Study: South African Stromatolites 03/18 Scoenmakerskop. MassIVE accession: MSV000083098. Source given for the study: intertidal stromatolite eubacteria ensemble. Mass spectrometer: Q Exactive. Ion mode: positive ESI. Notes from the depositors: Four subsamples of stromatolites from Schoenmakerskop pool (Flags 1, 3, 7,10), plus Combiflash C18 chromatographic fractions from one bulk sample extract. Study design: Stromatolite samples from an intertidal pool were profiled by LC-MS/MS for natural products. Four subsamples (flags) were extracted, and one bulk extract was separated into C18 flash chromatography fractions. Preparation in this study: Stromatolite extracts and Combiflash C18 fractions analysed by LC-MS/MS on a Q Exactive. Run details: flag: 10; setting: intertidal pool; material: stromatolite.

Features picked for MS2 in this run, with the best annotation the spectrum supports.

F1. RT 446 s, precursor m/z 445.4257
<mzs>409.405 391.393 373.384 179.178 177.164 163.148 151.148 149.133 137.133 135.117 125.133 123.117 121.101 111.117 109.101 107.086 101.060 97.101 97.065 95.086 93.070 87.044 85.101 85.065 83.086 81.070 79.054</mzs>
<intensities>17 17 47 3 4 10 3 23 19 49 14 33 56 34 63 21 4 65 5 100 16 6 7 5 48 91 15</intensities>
<ann>"C27H53O2+ (loss of 2 H2O)" "C27H51O+ (loss of 3 H2O)" "C27H49+ (loss of H8O4)" "" "" "C12H19+" "" "C11H17+" "C10H17+" "C10H15+" "C9H17+" "C9H15+" "C9H13+" "C8H15+" "C8H13+" "C8H11+" "" "C7H13+" "C6H9O+" "C7H11+" "C7H9+" "C4H7O2+" "C6H13+" "C5H9O+" "C6H11+" "C6H9+" "C6H7+"</ann>
Assignment: C27H57O4+; most likely C27H56O4 as [M+H]+. No structure assigned. Class: Fatty Acyls. Estimated probability 0.99.

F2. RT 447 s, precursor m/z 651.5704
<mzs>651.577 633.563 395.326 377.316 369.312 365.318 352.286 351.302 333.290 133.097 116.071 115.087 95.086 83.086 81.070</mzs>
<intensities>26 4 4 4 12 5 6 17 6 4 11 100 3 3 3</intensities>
<ann>"" "" "" "C23H41N2O2+" "C21H41N2O3+" "C22H41N2O2+" "C21H38NO3+" "C21H39N2O2+" "C21H37N2O+" "" "C5H10NO2+" "C5H11N2O+" "" "" ""</ann>
Assignment: C39H75N2O5+; most likely C39H74N2O5 as [M+H]+. No structure assigned. Estimated probability 0.98.
Possible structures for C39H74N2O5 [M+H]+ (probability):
CCCCCCCCC=CCCCCCCCC(=O)OC(CCCCCCCCCCCCC)CC(=O)NC(CCCN)C(=O)O (in silico) 9%
CCCCCCCCC=CCCCCCCCC(=O)OC(CCCCCCCC)CCCCCCC(=O)NC(CCCN)C(=O)O 7%
other 84%

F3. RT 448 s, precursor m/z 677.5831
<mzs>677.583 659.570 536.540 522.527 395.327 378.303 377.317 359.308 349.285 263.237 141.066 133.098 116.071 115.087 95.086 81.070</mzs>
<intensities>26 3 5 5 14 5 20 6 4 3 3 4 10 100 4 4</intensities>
<ann>"C41H77N2O5+ (precursor)" "" "C35H70NO2+" "C34H68NO2+" "C23H43N2O3+" "" "C23H41N2O2+" "C23H39N2O+" "C21H37N2O2+" "" "" "" "C5H10NO2+" "C5H11N2O+" "" "C6H9+"</ann>
Assignment: C41H77N2O5+; most likely C41H76N2O5 as [M+H]+. No structure assigned. Estimated probability 0.91.
Possible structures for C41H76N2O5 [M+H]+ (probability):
CCCCCCCCC=CCCCCCCCC(=O)OC(C=CCCCCCCCC)CCCCCCC(=O)NC(CCCN)C(=O)O 6%
CCCCCCCCC=CCCCCCCCC(=O)OC(CCCCCC=CCCCCCCCC)CC(=O)NC(CCCN)C(=O)O (in silico) 5%
other 89%

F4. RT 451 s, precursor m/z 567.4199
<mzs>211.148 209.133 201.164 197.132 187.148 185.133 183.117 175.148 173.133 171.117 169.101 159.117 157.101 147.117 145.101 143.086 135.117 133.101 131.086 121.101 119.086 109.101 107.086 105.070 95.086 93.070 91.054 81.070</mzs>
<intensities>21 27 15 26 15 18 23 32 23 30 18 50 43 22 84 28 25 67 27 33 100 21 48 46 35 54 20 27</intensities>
<ann>"C16H19+" "C16H17+" "C15H21+" "C15H17+" "C14H19+" "C14H17+" "C14H15+" "C13H19+" "C13H17+" "C13H15+" "C13H13+" "C12H15+" "C12H13+" "C11H15+" "C11H13+" "C11H11+" "C10H15+" "C10H13+" "C10H11+" "C9H13+" "C9H11+" "C8H13+" "C8H11+" "C8H9+" "C7H11+" "C7H9+" "C7H7+" "C6H9+"</ann>
Assignment: Ion formula C40H55O2+; adduct and structure open. Estimated probability 1.00.

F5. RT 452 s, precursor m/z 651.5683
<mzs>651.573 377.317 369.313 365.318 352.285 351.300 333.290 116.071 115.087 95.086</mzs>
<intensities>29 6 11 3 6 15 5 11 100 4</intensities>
<ann>"C39H75N2O5+ (precursor)" "C23H41N2O2+" "C21H41N2O3+" "" "C21H38NO3+" "C21H39N2O2+" "C21H37N2O+" "C5H10NO2+" "C5H11N2O+" ""</ann>
Assignment: C39H75N2O5+; most likely C39H74N2O5 as [M+H]+. No structure assigned. Estimated probability 0.98.
Possible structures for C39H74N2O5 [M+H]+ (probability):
CCCCCCCCC=CCCCCCCCC(=O)OC(CCCCCCCCCCCCC)CC(=O)NC(CCCN)C(=O)O (in silico) 9%
CCCCCCCCC=CCCCCCCCC(=O)OC(CCCCCCCC)CCCCCCC(=O)NC(CCCN)C(=O)O 7%
other 84%

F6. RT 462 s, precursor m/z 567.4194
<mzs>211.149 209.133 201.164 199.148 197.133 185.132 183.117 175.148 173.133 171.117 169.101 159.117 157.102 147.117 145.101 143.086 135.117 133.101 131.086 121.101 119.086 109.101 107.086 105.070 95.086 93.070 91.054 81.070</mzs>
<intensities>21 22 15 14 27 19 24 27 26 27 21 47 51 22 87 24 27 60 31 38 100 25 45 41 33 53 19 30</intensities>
<ann>"C16H19+" "C16H17+" "C15H21+" "C15H19+" "C15H17+" "C14H17+" "C14H15+" "C13H19+" "C13H17+" "C13H15+" "C13H13+" "C12H15+" "C12H13+" "C11H15+" "C11H13+" "C11H11+" "C10H15+" "C10H13+" "C10H11+" "C9H13+" "C9H11+" "C8H13+" "C8H11+" "C8H9+" "C7H11+" "C7H9+" "C7H7+" "C6H9+"</ann>
Assignment: Ion formula C40H55O2+; adduct and structure open. Estimated probability 1.00.

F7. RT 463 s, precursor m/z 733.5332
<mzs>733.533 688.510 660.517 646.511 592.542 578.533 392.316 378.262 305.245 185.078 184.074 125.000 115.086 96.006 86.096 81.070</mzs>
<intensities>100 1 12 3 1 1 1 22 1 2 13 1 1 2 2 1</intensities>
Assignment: No annotation.

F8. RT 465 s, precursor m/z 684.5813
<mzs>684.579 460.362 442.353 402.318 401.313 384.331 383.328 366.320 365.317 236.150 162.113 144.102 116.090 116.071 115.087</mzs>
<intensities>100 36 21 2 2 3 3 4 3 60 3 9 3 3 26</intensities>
<ann>"C40H78NO7+ (precursor)" "C25H50NO6+" "C25H48NO5+" "" "" "" "" "" "" "C10H22NO5+" "C7H16NO3+" "C7H14NO2+" "" "C5H10NO2+" ""</ann>
Assignment: Fragments are those of a DGTS or DGTA betaine lipid. Mass fits DGTS 30:0, C40H77NO7, as [M+H]+.

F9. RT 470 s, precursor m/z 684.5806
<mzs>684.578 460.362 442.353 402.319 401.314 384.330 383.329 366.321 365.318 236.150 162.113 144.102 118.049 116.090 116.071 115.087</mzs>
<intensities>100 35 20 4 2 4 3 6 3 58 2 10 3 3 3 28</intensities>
<ann>"C40H78NO7+ (precursor)" "C25H50NO6+" "C25H48NO5+" "" "" "" "" "" "" "C10H22NO5+" "" "C7H14NO2+" "C4H8NO3+" "" "C5H10NO2+" ""</ann>
Assignment: DGTS 30:0, C40H77NO7, [M+H]+; DGTS or DGTA betaine lipid by its class-specific fragments.

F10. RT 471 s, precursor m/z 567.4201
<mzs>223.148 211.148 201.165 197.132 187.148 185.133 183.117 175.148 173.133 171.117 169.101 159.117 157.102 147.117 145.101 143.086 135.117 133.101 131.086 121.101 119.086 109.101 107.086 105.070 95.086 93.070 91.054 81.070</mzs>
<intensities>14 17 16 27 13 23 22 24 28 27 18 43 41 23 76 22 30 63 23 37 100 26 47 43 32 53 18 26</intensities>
<ann>"C17H19+" "C16H19+" "C15H21+" "C15H17+" "C14H19+" "C14H17+" "C14H15+" "C13H19+" "C13H17+" "C13H15+" "C13H13+" "C12H15+" "C12H13+" "C11H15+" "C11H13+" "C11H11+" "C10H15+" "C10H13+" "C10H11+" "C9H13+" "C9H11+" "C8H13+" "C8H11+" "C8H9+" "C7H11+" "C7H9+" "C7H7+" "C6H9+"</ann>
Assignment: Ion formula C40H55O2+; adduct and structure open. Class: Prenol lipids. Estimated probability 1.00.

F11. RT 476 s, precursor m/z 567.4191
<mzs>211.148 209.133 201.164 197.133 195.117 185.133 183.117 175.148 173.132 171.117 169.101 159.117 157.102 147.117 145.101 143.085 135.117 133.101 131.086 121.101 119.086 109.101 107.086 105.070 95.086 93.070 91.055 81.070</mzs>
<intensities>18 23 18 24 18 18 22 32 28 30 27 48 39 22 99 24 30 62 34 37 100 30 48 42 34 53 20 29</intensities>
<ann>"C16H19+" "C16H17+" "C15H21+" "C15H17+" "C15H15+" "C14H17+" "C14H15+" "C13H19+" "C13H17+" "C13H15+" "C13H13+" "C12H15+" "C12H13+" "C11H15+" "C11H13+" "C11H11+" "C10H15+" "C10H13+" "C10H11+" "C9H13+" "C9H11+" "C8H13+" "C8H11+" "C8H9+" "C7H11+" "C7H9+" "C7H7+" "C6H9+"</ann>
Assignment: Ion formula C40H55O2+; adduct and structure open. Estimated probability 1.00.

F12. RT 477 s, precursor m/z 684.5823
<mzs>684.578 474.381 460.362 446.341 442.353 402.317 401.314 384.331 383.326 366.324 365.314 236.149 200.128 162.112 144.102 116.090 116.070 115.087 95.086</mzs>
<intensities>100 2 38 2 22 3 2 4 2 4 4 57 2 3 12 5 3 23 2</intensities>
<ann>"C40H78NO7+ (precursor)" "C26H52NO6+" "C25H50NO6+" "" "C25H48NO5+" "" "" "" "" "" "" "C10H22NO5+" "" "C7H16NO3+" "C7H14NO2+" "" "C5H10NO2+" "" ""</ann>
Assignment: C40H78NO7+; most likely C40H77NO7 as [M+H]+. No structure assigned. Estimated probability 0.95.

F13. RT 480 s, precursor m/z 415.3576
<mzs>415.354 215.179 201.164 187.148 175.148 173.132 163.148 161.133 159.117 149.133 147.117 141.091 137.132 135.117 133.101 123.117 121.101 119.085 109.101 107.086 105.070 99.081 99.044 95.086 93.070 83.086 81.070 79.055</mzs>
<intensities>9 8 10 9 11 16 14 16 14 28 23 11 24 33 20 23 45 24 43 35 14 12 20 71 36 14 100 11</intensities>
<ann>"C28H47O2+ (precursor)" "C16H23+" "C15H21+" "C14H19+" "C13H19+" "C13H17+" "C12H19+" "C12H17+" "C12H15+" "C11H17+" "C11H15+" "" "C10H17+" "C10H15+" "C10H13+" "C9H15+" "C9H13+" "C9H11+" "C8H13+" "C8H11+" "C8H9+" "C6H11O+" "" "C7H11+" "C7H9+" "C6H11+" "C6H9+" "C6H7+"</ann>
Assignment: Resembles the [M+H-H2O]+ spectrum of Protopanaxadiol (CC(C)=CCCC(C)(O)C1CCC2(C)C1C(O)CC1C3(C)CCC(O)C(C)(C)C3CCC12C, m/z 443.3884); the precursor differs by -C2H4. Ion formula C28H47O2+. Treat the relationship as a lead only.

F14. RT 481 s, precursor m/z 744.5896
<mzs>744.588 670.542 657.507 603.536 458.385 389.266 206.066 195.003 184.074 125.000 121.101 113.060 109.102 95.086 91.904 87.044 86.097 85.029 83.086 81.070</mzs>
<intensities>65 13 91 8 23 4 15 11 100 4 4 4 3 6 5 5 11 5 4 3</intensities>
<ann>"C42H83NO7P+ (precursor)" "" "" "C39H71O4+" "" "" "" "" "C5H15NO4P+" "" "" "C6H9O2+" "" "C7H11+" "" "C4H7O2+" "C5H12N+" "C4H5O2+" "" ""</ann>
Assignment: [M+H]+ of PC O-34:2, C42H82NO7P (rule-based lipid annotation).

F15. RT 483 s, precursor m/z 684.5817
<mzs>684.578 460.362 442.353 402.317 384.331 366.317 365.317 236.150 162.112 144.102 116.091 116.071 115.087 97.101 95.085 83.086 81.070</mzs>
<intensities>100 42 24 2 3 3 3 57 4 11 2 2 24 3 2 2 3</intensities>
<ann>"C40H78NO7+ (precursor)" "C25H50NO6+" "C25H48NO5+" "" "" "C26H40N+" "" "C10H22NO5+" "C7H16NO3+" "C7H14NO2+" "" "" "" "C7H13+" "" "" "C6H9+"</ann>
Assignment: Lipid: DGTS 30:0 (C40H77NO7, [M+H]+).

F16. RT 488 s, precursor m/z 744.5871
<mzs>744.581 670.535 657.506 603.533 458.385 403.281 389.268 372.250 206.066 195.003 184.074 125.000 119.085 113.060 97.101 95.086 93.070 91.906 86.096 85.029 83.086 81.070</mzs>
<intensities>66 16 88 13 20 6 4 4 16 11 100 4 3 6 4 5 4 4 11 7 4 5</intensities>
<ann>"" "" "" "C39H71O4+" "" "" "" "" "" "" "C5H15NO4P+" "" "" "C6H9O2+" "" "C7H11+" "" "" "C5H12N+" "C4H5O2+" "" "C6H9+"</ann>
Assignment: Level 3: PC O-34:2 | C42H82NO7P | [M+H]+.

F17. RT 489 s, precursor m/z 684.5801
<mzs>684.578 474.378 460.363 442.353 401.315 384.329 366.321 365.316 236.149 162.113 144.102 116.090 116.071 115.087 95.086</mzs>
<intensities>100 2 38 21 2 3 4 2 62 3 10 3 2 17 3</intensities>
<ann>"C40H78NO7+ (precursor)" "" "C25H50NO6+" "C25H48NO5+" "" "" "" "" "C10H22NO5+" "C7H16NO3+" "C7H14NO2+" "" "" "" "C7H11+"</ann>
Assignment: DGTS 30:0, C40H77NO7, [M+H]+; DGTS or DGTA betaine lipid by its class-specific fragments.

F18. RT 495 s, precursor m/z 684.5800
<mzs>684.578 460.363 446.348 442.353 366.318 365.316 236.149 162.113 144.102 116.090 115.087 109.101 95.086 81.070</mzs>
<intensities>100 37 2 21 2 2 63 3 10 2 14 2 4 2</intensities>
<ann>"C40H78NO7+ (precursor)" "C25H50NO6+" "" "C25H48NO5+" "" "" "C10H22NO5+" "C7H16NO3+" "C7H14NO2+" "" "" "" "C7H11+" ""</ann>
Assignment: [M+H]+ of DGTS 30:0, C40H77NO7 (rule-based lipid annotation). Sum composition; the individual chains are not resolved.

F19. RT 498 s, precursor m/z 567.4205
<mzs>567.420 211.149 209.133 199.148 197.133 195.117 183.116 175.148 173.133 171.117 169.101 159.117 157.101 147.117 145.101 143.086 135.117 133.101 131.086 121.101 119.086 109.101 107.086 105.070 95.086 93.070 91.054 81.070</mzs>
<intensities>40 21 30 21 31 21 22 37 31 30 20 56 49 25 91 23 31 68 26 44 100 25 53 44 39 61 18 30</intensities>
<ann>"C40H55O2+ (precursor)" "C16H19+" "C16H17+" "C15H19+" "C15H17+" "C15H15+" "C14H15+" "C13H19+" "C13H17+" "C13H15+" "C13H13+" "C12H15+" "C12H13+" "C11H15+" "C11H13+" "C11H11+" "C10H15+" "C10H13+" "C10H11+" "C9H13+" "C9H11+" "C8H13+" "C8H11+" "C8H9+" "C7H11+" "C7H9+" "C7H7+" "C6H9+"</ann>
Assignment: Ion formula C40H55O2+; adduct and structure open. Estimated probability 1.00.

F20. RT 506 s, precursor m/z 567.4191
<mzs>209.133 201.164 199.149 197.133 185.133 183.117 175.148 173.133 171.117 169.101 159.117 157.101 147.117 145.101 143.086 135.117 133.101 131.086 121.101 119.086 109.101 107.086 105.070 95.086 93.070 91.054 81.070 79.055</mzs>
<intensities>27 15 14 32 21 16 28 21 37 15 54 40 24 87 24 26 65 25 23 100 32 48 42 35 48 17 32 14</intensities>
<ann>"C16H17+" "C15H21+" "C15H19+" "C15H17+" "C14H17+" "C14H15+" "C13H19+" "C13H17+" "C13H15+" "C13H13+" "C12H15+" "C12H13+" "C11H15+" "C11H13+" "C11H11+" "C10H15+" "C10H13+" "C10H11+" "C9H13+" "C9H11+" "C8H13+" "C8H11+" "C8H9+" "C7H11+" "C7H9+" "C7H7+" "C6H9+" "C6H7+"</ann>
Assignment: Ion formula C40H55O2+; adduct and structure open. Estimated probability 1.00.

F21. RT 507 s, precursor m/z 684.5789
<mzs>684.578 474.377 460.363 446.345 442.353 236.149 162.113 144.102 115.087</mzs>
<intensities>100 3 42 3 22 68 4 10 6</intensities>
<ann>"C40H78NO7+ (precursor)" "" "C25H50NO6+" "" "C25H48NO5+" "C10H22NO5+" "C7H16NO3+" "C7H14NO2+" ""</ann>
Assignment: DGTS 30:0, C40H77NO7, [M+H]+; DGTS or DGTA betaine lipid by its class-specific fragments.

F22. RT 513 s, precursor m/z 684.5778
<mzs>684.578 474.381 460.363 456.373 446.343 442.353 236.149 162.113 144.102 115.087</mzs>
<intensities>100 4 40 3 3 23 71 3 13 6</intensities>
<ann>"C40H78NO7+ (precursor)" "C26H52NO6+" "C25H50NO6+" "" "" "C25H48NO5+" "C10H22NO5+" "C7H16NO3+" "C7H14NO2+" ""</ann>
Assignment: [M+H]+ of DGTS 30:0, C40H77NO7 (rule-based lipid annotation).
